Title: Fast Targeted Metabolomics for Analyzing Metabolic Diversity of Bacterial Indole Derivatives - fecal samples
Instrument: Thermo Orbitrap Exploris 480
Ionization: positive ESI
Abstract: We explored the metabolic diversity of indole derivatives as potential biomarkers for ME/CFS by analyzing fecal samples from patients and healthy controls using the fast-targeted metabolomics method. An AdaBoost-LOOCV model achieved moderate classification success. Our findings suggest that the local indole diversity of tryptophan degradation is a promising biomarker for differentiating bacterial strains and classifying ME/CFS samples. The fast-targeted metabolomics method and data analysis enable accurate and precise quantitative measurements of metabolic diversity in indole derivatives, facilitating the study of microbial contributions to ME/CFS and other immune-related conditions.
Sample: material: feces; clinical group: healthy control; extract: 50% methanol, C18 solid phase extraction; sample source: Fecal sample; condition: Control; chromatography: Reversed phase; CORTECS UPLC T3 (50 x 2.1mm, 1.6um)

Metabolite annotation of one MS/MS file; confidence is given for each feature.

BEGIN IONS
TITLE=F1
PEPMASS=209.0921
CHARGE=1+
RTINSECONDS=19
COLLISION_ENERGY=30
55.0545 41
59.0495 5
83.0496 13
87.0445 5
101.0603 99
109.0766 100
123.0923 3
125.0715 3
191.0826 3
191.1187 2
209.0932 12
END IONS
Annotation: Ion C10H13N2O3+, likely [M+H]+ of C10H12N2O3; structure open. Estimated probability 0.82.
Peaks: 209.0932 C10H13N2O3+ precursor | 109.0766 C6H9N2+ | 101.0603 C5H9O2+ | 87.0445 C4H7O2+ | 83.0496 C5H7O+ | 59.0495 C3H7O+ | 55.0545 C4H7+

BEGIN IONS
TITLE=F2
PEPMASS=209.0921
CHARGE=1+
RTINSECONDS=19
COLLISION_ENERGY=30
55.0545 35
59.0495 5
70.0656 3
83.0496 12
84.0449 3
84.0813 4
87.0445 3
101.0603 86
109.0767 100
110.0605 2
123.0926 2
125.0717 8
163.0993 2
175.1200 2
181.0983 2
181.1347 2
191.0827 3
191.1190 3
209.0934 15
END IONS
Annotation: Ion C10H13N2O3+, likely [M+H]+ of C10H12N2O3; structure open. Estimated probability 0.82.
Peaks: 209.0934 C10H13N2O3+ precursor | 125.0717 C6H9N2O+ (loss of C4H4O2) | 109.0767 C6H9N2+ | 101.0603 C5H9O2+ | 83.0496 C5H7O+ | 59.0495 C3H7O+ | 55.0545 C4H7+

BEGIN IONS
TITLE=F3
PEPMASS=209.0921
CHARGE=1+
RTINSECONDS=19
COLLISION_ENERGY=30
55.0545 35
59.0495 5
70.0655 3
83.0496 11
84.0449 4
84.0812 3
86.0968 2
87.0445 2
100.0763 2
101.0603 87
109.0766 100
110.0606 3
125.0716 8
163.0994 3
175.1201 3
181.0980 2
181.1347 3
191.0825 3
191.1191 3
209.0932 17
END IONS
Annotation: Ion C10H13N2O3+, likely [M+H]+ of C10H12N2O3; structure open. Estimated probability 0.82.
Peaks: 209.0932 C10H13N2O3+ precursor | 125.0716 C6H9N2O+ (loss of C4H4O2) | 109.0766 C6H9N2+ | 101.0603 C5H9O2+ | 83.0496 C5H7O+ | 59.0495 C3H7O+ | 55.0545 C4H7+

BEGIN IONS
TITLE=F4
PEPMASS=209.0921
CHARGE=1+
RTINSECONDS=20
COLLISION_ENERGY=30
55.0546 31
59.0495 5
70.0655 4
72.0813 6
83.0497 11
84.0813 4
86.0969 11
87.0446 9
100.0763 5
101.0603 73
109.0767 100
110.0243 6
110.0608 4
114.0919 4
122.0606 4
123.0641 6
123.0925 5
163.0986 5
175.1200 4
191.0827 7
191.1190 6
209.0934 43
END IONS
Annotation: Ion C10H13N2O3+, likely [M+H]+ of C10H12N2O3; structure open. Estimated probability 0.81.
Peaks: 209.0934 C10H13N2O3+ precursor | 191.0827 C10H11N2O2+ (loss of H2O) | 123.0925 C7H11N2+ (loss of C3H2O3) | 122.0606 C7H8NO+ (loss of C3H5NO2) | 110.0243 C5H4NO2+ (loss of C5H9NO) | 109.0767 C6H9N2+ | 101.0603 C5H9O2+ | 100.0763 C5H10NO+ | 87.0446 C4H7O2+ | 83.0497 C5H7O+ | 72.0813 C4H10N+ | 70.0655 C4H8N+ | 59.0495 C3H7O+ | 55.0546 C4H7+

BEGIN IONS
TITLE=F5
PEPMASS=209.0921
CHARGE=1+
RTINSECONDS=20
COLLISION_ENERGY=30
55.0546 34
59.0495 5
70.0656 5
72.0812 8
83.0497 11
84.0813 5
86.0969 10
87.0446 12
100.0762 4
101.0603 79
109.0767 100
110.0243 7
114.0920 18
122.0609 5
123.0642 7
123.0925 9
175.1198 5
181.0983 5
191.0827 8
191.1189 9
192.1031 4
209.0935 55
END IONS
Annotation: Ion C10H13N2O3+, likely [M+H]+ of C10H12N2O3; structure open. Estimated probability 0.82.
Peaks: 209.0935 C10H13N2O3+ precursor | 191.0827 C10H11N2O2+ (loss of H2O) | 181.0983 C9H13N2O2+ (loss of CO) | 123.0925 C7H11N2+ (loss of C3H2O3) | 122.0609 C7H8NO+ (loss of C3H5NO2) | 110.0243 C5H4NO2+ (loss of C5H9NO) | 109.0767 C6H9N2+ | 101.0603 C5H9O2+ | 100.0762 C5H10NO+ | 87.0446 C4H7O2+ | 84.0813 C5H10N+ | 83.0497 C5H7O+ | 72.0812 C4H10N+ | 70.0656 C4H8N+ | 59.0495 C3H7O+ | 55.0546 C4H7+

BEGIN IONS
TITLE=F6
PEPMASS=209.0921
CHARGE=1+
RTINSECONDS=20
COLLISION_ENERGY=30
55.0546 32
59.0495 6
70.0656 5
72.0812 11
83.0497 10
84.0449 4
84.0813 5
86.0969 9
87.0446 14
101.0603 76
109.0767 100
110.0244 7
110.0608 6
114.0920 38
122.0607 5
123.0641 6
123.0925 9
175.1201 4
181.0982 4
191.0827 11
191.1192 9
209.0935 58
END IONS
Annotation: Ion C10H13N2O3+, likely [M+H]+ of C10H12N2O3; structure open. Estimated probability 0.82.
Peaks: 209.0935 C10H13N2O3+ precursor | 191.0827 C10H11N2O2+ (loss of H2O) | 181.0982 C9H13N2O2+ (loss of CO) | 123.0925 C7H11N2+ (loss of C3H2O3) | 122.0607 C7H8NO+ (loss of C3H5NO2) | 110.0608 C6H8NO+ (loss of C4H5NO2) | 110.0244 C5H4NO2+ (loss of C5H9NO) | 109.0767 C6H9N2+ | 101.0603 C5H9O2+ | 87.0446 C4H7O2+ | 84.0813 C5H10N+ | 84.0449 C4H6NO+ | 83.0497 C5H7O+ | 72.0812 C4H10N+ | 70.0656 C4H8N+ | 59.0495 C3H7O+ | 55.0546 C4H7+

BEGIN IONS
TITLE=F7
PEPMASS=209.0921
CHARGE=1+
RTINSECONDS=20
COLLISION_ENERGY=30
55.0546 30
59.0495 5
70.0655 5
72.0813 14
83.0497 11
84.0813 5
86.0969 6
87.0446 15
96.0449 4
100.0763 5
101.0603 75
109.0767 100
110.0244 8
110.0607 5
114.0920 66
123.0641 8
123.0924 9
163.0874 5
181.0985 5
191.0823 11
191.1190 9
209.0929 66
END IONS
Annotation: Ion C10H13N2O3+, likely [M+H]+ of C10H12N2O3; structure open. Estimated probability 0.82.
Peaks: 209.0929 C10H13N2O3+ precursor | 191.0823 C10H11N2O2+ (loss of H2O) | 181.0985 C9H13N2O2+ (loss of CO) | 163.0874 C9H11N2O+ (loss of CH2O2) | 123.0924 C7H11N2+ (loss of C3H2O3) | 110.0607 C6H8NO+ (loss of C4H5NO2) | 110.0244 C5H4NO2+ (loss of C5H9NO) | 109.0767 C6H9N2+ | 101.0603 C5H9O2+ | 100.0763 C5H10NO+ | 96.0449 C5H6NO+ | 87.0446 C4H7O2+ | 84.0813 C5H10N+ | 83.0497 C5H7O+ | 72.0813 C4H10N+ | 70.0655 C4H8N+ | 59.0495 C3H7O+ | 55.0546 C4H7+

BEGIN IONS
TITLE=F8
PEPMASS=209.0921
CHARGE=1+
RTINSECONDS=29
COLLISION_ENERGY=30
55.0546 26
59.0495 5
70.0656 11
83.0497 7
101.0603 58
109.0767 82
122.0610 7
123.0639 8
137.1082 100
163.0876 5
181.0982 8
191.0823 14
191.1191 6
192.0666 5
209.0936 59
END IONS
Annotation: Ion C10H13N2O3+, likely [M+H]+ of C10H12N2O3; structure open. Estimated probability 0.84.
Peaks: 209.0936 C10H13N2O3+ precursor | 192.0666 C10H10NO3+ (loss of NH3) | 191.0823 C10H11N2O2+ (loss of H2O) | 181.0982 C9H13N2O2+ (loss of CO) | 163.0876 C9H11N2O+ (loss of CH2O2) | 137.1082 C8H13N2+ (loss of C2O3) | 122.0610 C7H8NO+ (loss of C3H5NO2) | 109.0767 C6H9N2+ | 101.0603 C5H9O2+ | 83.0497 C5H7O+ | 70.0656 C4H8N+ | 59.0495 C3H7O+ | 55.0546 C4H7+

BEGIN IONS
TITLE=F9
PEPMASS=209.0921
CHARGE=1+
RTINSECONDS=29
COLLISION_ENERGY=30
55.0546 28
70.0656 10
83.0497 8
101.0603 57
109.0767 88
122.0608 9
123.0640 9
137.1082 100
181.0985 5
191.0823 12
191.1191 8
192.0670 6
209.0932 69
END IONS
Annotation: Ion C10H13N2O3+, likely [M+H]+ of C10H12N2O3; structure open. Estimated probability 0.84.
Peaks: 209.0932 C10H13N2O3+ precursor | 192.0670 C10H10NO3+ (loss of NH3) | 191.0823 C10H11N2O2+ (loss of H2O) | 181.0985 C9H13N2O2+ (loss of CO) | 137.1082 C8H13N2+ (loss of C2O3) | 122.0608 C7H8NO+ (loss of C3H5NO2) | 109.0767 C6H9N2+ | 101.0603 C5H9O2+ | 83.0497 C5H7O+ | 70.0656 C4H8N+ | 55.0546 C4H7+

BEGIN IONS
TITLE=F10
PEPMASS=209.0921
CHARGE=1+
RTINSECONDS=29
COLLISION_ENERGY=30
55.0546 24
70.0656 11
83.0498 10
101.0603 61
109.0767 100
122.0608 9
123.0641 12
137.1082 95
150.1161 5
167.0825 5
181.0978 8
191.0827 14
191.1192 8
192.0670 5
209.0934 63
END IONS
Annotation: Ion C10H13N2O3+, likely [M+H]+ of C10H12N2O3; structure open. Estimated probability 0.83.
Peaks: 209.0934 C10H13N2O3+ precursor | 192.0670 C10H10NO3+ (loss of NH3) | 191.0827 C10H11N2O2+ (loss of H2O) | 181.0978 C9H13N2O2+ (loss of CO) | 167.0825 C8H11N2O2+ (loss of C2H2O) | 137.1082 C8H13N2+ (loss of C2O3) | 122.0608 C7H8NO+ (loss of C3H5NO2) | 109.0767 C6H9N2+ | 101.0603 C5H9O2+ | 83.0498 C5H7O+ | 70.0656 C4H8N+ | 55.0546 C4H7+

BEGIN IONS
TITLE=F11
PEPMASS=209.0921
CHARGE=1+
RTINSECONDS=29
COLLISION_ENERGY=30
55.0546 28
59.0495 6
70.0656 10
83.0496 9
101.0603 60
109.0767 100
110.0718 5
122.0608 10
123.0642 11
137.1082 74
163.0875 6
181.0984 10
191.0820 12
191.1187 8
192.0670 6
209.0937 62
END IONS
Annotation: Ion C10H13N2O3+, likely [M+H]+ of C10H12N2O3; structure open. Estimated probability 0.83.
Peaks: 209.0937 C10H13N2O3+ precursor | 192.0670 C10H10NO3+ (loss of NH3) | 191.0820 C10H11N2O2+ (loss of H2O) | 181.0984 C9H13N2O2+ (loss of CO) | 163.0875 C9H11N2O+ (loss of CH2O2) | 137.1082 C8H13N2+ (loss of C2O3) | 122.0608 C7H8NO+ (loss of C3H5NO2) | 109.0767 C6H9N2+ | 101.0603 C5H9O2+ | 83.0496 C5H7O+ | 70.0656 C4H8N+ | 59.0495 C3H7O+ | 55.0546 C4H7+

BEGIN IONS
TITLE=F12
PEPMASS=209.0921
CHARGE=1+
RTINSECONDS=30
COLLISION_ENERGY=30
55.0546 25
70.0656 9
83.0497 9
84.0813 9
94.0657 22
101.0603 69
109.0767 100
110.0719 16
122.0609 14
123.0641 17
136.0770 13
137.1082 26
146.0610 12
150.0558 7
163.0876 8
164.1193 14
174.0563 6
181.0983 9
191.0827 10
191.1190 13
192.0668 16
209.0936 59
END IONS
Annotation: Ion C10H13N2O3+, likely [M+H]+ of C10H12N2O3; structure open. Estimated probability 0.86.
Peaks: 209.0936 C10H13N2O3+ precursor | 192.0668 C10H10NO3+ (loss of NH3) | 191.0827 C10H11N2O2+ (loss of H2O) | 181.0983 C9H13N2O2+ (loss of CO) | 174.0563 C10H8NO2+ (loss of H2O + NH3) | 163.0876 C9H11N2O+ (loss of CH2O2) | 150.0558 C8H8NO2+ (loss of C2H5NO) | 146.0610 C9H8NO+ (loss of CH5NO2) | 137.1082 C8H13N2+ (loss of C2O3) | 136.0770 C8H10NO+ (loss of C2H3NO2) | 122.0609 C7H8NO+ (loss of C3H5NO2) | 109.0767 C6H9N2+ | 101.0603 C5H9O2+ | 94.0657 C6H8N+ | 84.0813 C5H10N+ | 83.0497 C5H7O+ | 70.0656 C4H8N+ | 55.0546 C4H7+

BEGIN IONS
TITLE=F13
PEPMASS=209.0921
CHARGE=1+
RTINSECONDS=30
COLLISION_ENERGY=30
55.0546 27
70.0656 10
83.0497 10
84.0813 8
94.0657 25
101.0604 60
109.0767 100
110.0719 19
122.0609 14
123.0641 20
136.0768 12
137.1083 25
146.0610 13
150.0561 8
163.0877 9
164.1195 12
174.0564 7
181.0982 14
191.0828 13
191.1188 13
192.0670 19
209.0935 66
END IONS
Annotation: Ion C10H13N2O3+, likely [M+H]+ of C10H12N2O3; structure open. Estimated probability 0.86.
Peaks: 209.0935 C10H13N2O3+ precursor | 192.0670 C10H10NO3+ (loss of NH3) | 191.0828 C10H11N2O2+ (loss of H2O) | 181.0982 C9H13N2O2+ (loss of CO) | 174.0564 C10H8NO2+ (loss of H2O + NH3) | 163.0877 C9H11N2O+ (loss of CH2O2) | 150.0561 C8H8NO2+ (loss of C2H5NO) | 146.0610 C9H8NO+ (loss of CH5NO2) | 137.1083 C8H13N2+ (loss of C2O3) | 136.0768 C8H10NO+ (loss of C2H3NO2) | 122.0609 C7H8NO+ (loss of C3H5NO2) | 109.0767 C6H9N2+ | 101.0604 C5H9O2+ | 94.0657 C6H8N+ | 84.0813 C5H10N+ | 83.0497 C5H7O+ | 70.0656 C4H8N+ | 55.0546 C4H7+

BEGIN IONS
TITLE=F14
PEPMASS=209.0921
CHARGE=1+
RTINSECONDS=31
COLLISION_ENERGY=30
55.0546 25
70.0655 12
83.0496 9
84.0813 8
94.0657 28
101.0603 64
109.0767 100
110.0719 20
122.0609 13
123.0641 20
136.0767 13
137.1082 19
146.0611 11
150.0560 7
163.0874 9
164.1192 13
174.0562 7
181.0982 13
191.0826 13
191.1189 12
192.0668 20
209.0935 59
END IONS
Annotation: Ion C10H13N2O3+, likely [M+H]+ of C10H12N2O3; structure open. Estimated probability 0.86.
Peaks: 209.0935 C10H13N2O3+ precursor | 192.0668 C10H10NO3+ (loss of NH3) | 191.0826 C10H11N2O2+ (loss of H2O) | 181.0982 C9H13N2O2+ (loss of CO) | 174.0562 C10H8NO2+ (loss of H2O + NH3) | 163.0874 C9H11N2O+ (loss of CH2O2) | 150.0560 C8H8NO2+ (loss of C2H5NO) | 146.0611 C9H8NO+ (loss of CH5NO2) | 137.1082 C8H13N2+ (loss of C2O3) | 136.0767 C8H10NO+ (loss of C2H3NO2) | 122.0609 C7H8NO+ (loss of C3H5NO2) | 109.0767 C6H9N2+ | 101.0603 C5H9O2+ | 94.0657 C6H8N+ | 84.0813 C5H10N+ | 83.0496 C5H7O+ | 70.0655 C4H8N+ | 55.0546 C4H7+

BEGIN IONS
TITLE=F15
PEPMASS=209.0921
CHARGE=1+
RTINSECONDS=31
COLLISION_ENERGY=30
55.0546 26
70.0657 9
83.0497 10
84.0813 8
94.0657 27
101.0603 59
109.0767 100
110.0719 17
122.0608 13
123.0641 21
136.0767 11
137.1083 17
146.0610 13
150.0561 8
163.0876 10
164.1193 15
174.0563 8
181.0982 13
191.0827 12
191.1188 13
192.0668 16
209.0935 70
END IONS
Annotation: Ion C10H13N2O3+, likely [M+H]+ of C10H12N2O3; structure open. Estimated probability 0.86.
Peaks: 209.0935 C10H13N2O3+ precursor | 192.0668 C10H10NO3+ (loss of NH3) | 191.0827 C10H11N2O2+ (loss of H2O) | 181.0982 C9H13N2O2+ (loss of CO) | 174.0563 C10H8NO2+ (loss of H2O + NH3) | 163.0876 C9H11N2O+ (loss of CH2O2) | 150.0561 C8H8NO2+ (loss of C2H5NO) | 146.0610 C9H8NO+ (loss of CH5NO2) | 137.1083 C8H13N2+ (loss of C2O3) | 136.0767 C8H10NO+ (loss of C2H3NO2) | 122.0608 C7H8NO+ (loss of C3H5NO2) | 109.0767 C6H9N2+ | 101.0603 C5H9O2+ | 94.0657 C6H8N+ | 84.0813 C5H10N+ | 83.0497 C5H7O+ | 70.0657 C4H8N+ | 55.0546 C4H7+

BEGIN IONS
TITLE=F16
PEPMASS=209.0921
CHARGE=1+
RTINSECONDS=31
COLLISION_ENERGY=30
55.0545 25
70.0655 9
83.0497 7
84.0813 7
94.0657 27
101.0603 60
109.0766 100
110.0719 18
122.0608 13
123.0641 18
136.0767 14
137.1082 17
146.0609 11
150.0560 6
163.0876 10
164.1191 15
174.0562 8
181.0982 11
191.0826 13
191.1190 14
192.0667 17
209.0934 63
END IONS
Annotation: Ion C10H13N2O3+, likely [M+H]+ of C10H12N2O3; structure open. Estimated probability 0.86.
Peaks: 209.0934 C10H13N2O3+ precursor | 192.0667 C10H10NO3+ (loss of NH3) | 191.0826 C10H11N2O2+ (loss of H2O) | 181.0982 C9H13N2O2+ (loss of CO) | 174.0562 C10H8NO2+ (loss of H2O + NH3) | 163.0876 C9H11N2O+ (loss of CH2O2) | 150.0560 C8H8NO2+ (loss of C2H5NO) | 146.0609 C9H8NO+ (loss of CH5NO2) | 137.1082 C8H13N2+ (loss of C2O3) | 136.0767 C8H10NO+ (loss of C2H3NO2) | 122.0608 C7H8NO+ (loss of C3H5NO2) | 109.0766 C6H9N2+ | 101.0603 C5H9O2+ | 94.0657 C6H8N+ | 84.0813 C5H10N+ | 83.0497 C5H7O+ | 70.0655 C4H8N+ | 55.0545 C4H7+

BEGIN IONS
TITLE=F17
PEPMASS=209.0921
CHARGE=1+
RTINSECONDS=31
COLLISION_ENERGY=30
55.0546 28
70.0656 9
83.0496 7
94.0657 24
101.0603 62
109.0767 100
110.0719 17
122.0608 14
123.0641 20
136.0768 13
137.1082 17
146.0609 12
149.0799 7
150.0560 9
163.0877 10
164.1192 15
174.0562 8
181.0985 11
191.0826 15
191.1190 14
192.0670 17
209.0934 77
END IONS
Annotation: Ion C10H13N2O3+, likely [M+H]+ of C10H12N2O3; structure open. Estimated probability 0.86.
Peaks: 209.0934 C10H13N2O3+ precursor | 192.0670 C10H10NO3+ (loss of NH3) | 191.0826 C10H11N2O2+ (loss of H2O) | 181.0985 C9H13N2O2+ (loss of CO) | 174.0562 C10H8NO2+ (loss of H2O + NH3) | 163.0877 C9H11N2O+ (loss of CH2O2) | 150.0560 C8H8NO2+ (loss of C2H5NO) | 146.0609 C9H8NO+ (loss of CH5NO2) | 137.1082 C8H13N2+ (loss of C2O3) | 136.0768 C8H10NO+ (loss of C2H3NO2) | 122.0608 C7H8NO+ (loss of C3H5NO2) | 109.0767 C6H9N2+ | 101.0603 C5H9O2+ | 94.0657 C6H8N+ | 83.0496 C5H7O+ | 70.0656 C4H8N+ | 55.0546 C4H7+

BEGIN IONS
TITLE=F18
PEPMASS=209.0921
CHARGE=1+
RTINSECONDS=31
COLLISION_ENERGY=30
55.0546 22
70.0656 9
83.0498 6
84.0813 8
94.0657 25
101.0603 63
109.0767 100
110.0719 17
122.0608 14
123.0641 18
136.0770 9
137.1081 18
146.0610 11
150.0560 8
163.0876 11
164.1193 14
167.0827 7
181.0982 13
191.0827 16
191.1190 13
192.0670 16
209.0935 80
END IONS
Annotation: Ion C10H13N2O3+, likely [M+H]+ of C10H12N2O3; structure open. Estimated probability 0.86.
Peaks: 209.0935 C10H13N2O3+ precursor | 192.0670 C10H10NO3+ (loss of NH3) | 191.0827 C10H11N2O2+ (loss of H2O) | 181.0982 C9H13N2O2+ (loss of CO) | 167.0827 C8H11N2O2+ (loss of C2H2O) | 163.0876 C9H11N2O+ (loss of CH2O2) | 150.0560 C8H8NO2+ (loss of C2H5NO) | 146.0610 C9H8NO+ (loss of CH5NO2) | 137.1081 C8H13N2+ (loss of C2O3) | 136.0770 C8H10NO+ (loss of C2H3NO2) | 122.0608 C7H8NO+ (loss of C3H5NO2) | 109.0767 C6H9N2+ | 101.0603 C5H9O2+ | 94.0657 C6H8N+ | 84.0813 C5H10N+ | 83.0498 C5H7O+ | 70.0656 C4H8N+ | 55.0546 C4H7+

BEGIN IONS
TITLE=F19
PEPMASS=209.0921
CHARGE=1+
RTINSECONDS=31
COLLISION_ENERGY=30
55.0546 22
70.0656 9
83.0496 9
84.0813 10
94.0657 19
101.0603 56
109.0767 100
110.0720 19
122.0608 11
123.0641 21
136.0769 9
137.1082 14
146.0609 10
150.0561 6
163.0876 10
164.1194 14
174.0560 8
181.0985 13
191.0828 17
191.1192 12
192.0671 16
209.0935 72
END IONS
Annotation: Ion C10H13N2O3+, likely [M+H]+ of C10H12N2O3; structure open. Estimated probability 0.85.
Peaks: 209.0935 C10H13N2O3+ precursor | 192.0671 C10H10NO3+ (loss of NH3) | 191.0828 C10H11N2O2+ (loss of H2O) | 181.0985 C9H13N2O2+ (loss of CO) | 174.0560 C10H8NO2+ (loss of H2O + NH3) | 163.0876 C9H11N2O+ (loss of CH2O2) | 150.0561 C8H8NO2+ (loss of C2H5NO) | 146.0609 C9H8NO+ (loss of CH5NO2) | 137.1082 C8H13N2+ (loss of C2O3) | 136.0769 C8H10NO+ (loss of C2H3NO2) | 122.0608 C7H8NO+ (loss of C3H5NO2) | 109.0767 C6H9N2+ | 101.0603 C5H9O2+ | 94.0657 C6H8N+ | 84.0813 C5H10N+ | 83.0496 C5H7O+ | 70.0656 C4H8N+ | 55.0546 C4H7+

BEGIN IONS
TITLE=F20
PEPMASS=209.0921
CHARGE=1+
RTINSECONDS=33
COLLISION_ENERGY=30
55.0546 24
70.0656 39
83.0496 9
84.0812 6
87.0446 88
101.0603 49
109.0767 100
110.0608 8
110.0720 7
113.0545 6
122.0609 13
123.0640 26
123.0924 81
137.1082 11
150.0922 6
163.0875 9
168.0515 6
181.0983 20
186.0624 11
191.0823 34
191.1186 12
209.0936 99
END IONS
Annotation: Ion C10H13N2O3+, likely [M+H]+ of C10H12N2O3; structure open. Estimated probability 0.77.
Peaks: 209.0936 C10H13N2O3+ precursor | 191.0823 C10H11N2O2+ (loss of H2O) | 181.0983 C9H13N2O2+ (loss of CO) | 163.0875 C9H11N2O+ (loss of CH2O2) | 150.0922 C9H12NO+ (loss of CHNO2) | 137.1082 C8H13N2+ (loss of C2O3) | 123.0924 C7H11N2+ (loss of C3H2O3) | 122.0609 C7H8NO+ (loss of C3H5NO2) | 110.0608 C6H8NO+ (loss of C4H5NO2) | 109.0767 C6H9N2+ | 101.0603 C5H9O2+ | 87.0446 C4H7O2+ | 84.0812 C5H10N+ | 83.0496 C5H7O+ | 70.0656 C4H8N+ | 55.0546 C4H7+

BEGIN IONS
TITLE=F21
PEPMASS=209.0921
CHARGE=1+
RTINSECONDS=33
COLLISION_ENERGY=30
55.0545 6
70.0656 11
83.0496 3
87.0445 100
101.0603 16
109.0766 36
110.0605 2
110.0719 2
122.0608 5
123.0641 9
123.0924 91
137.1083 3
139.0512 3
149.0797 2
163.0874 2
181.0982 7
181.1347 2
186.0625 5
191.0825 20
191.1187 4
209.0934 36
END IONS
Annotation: Ion C10H13N2O3+, likely [M+H]+ of C10H12N2O3; structure open. Estimated probability 0.73.
Peaks: 209.0934 C10H13N2O3+ precursor | 191.0825 C10H11N2O2+ (loss of H2O) | 181.0982 C9H13N2O2+ (loss of CO) | 123.0924 C7H11N2+ (loss of C3H2O3) | 122.0608 C7H8NO+ (loss of C3H5NO2) | 109.0766 C6H9N2+ | 101.0603 C5H9O2+ | 87.0445 C4H7O2+ | 70.0656 C4H8N+ | 55.0545 C4H7+

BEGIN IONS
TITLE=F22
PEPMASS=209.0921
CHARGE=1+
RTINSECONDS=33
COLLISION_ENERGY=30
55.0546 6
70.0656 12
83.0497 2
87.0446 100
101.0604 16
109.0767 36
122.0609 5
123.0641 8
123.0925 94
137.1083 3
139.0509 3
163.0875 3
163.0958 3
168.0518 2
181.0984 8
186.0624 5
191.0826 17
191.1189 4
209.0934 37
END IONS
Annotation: Ion C10H13N2O3+, likely [M+H]+ of C10H12N2O3; structure open. Estimated probability 0.74.
Peaks: 209.0934 C10H13N2O3+ precursor | 191.0826 C10H11N2O2+ (loss of H2O) | 181.0984 C9H13N2O2+ (loss of CO) | 123.0925 C7H11N2+ (loss of C3H2O3) | 122.0609 C7H8NO+ (loss of C3H5NO2) | 109.0767 C6H9N2+ | 101.0604 C5H9O2+ | 87.0446 C4H7O2+ | 70.0656 C4H8N+ | 55.0546 C4H7+

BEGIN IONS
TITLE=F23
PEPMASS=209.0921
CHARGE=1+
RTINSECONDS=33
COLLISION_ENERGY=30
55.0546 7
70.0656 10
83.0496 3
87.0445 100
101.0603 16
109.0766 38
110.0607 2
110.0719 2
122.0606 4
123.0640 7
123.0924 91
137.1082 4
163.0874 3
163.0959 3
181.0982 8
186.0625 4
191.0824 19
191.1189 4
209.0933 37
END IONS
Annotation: Ion C10H13N2O3+, likely [M+H]+ of C10H12N2O3; structure open. Estimated probability 0.74.
Peaks: 209.0933 C10H13N2O3+ precursor | 191.0824 C10H11N2O2+ (loss of H2O) | 181.0982 C9H13N2O2+ (loss of CO) | 137.1082 C8H13N2+ (loss of C2O3) | 123.0924 C7H11N2+ (loss of C3H2O3) | 122.0606 C7H8NO+ (loss of C3H5NO2) | 109.0766 C6H9N2+ | 101.0603 C5H9O2+ | 87.0445 C4H7O2+ | 70.0656 C4H8N+ | 55.0546 C4H7+

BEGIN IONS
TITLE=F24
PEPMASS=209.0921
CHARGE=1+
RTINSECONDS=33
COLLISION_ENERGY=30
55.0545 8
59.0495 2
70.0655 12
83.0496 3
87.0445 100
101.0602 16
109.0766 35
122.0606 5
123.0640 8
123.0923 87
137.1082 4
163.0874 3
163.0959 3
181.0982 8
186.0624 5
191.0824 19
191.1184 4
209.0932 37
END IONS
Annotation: Ion C10H13N2O3+, likely [M+H]+ of C10H12N2O3; structure open. Estimated probability 0.74.
Peaks: 209.0932 C10H13N2O3+ precursor | 191.0824 C10H11N2O2+ (loss of H2O) | 181.0982 C9H13N2O2+ (loss of CO) | 137.1082 C8H13N2+ (loss of C2O3) | 123.0923 C7H11N2+ (loss of C3H2O3) | 122.0606 C7H8NO+ (loss of C3H5NO2) | 109.0766 C6H9N2+ | 101.0602 C5H9O2+ | 87.0445 C4H7O2+ | 70.0655 C4H8N+ | 55.0545 C4H7+

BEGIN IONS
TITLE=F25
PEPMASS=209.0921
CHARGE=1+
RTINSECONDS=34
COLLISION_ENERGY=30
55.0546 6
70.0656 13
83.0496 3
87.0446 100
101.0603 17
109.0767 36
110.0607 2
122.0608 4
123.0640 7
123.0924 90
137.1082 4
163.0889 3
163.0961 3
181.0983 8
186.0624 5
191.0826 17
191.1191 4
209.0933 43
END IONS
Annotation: Ion C10H13N2O3+, likely [M+H]+ of C10H12N2O3; structure open. Estimated probability 0.73.
Peaks: 209.0933 C10H13N2O3+ precursor | 191.0826 C10H11N2O2+ (loss of H2O) | 181.0983 C9H13N2O2+ (loss of CO) | 137.1082 C8H13N2+ (loss of C2O3) | 123.0924 C7H11N2+ (loss of C3H2O3) | 122.0608 C7H8NO+ (loss of C3H5NO2) | 109.0767 C6H9N2+ | 101.0603 C5H9O2+ | 87.0446 C4H7O2+ | 70.0656 C4H8N+ | 55.0546 C4H7+
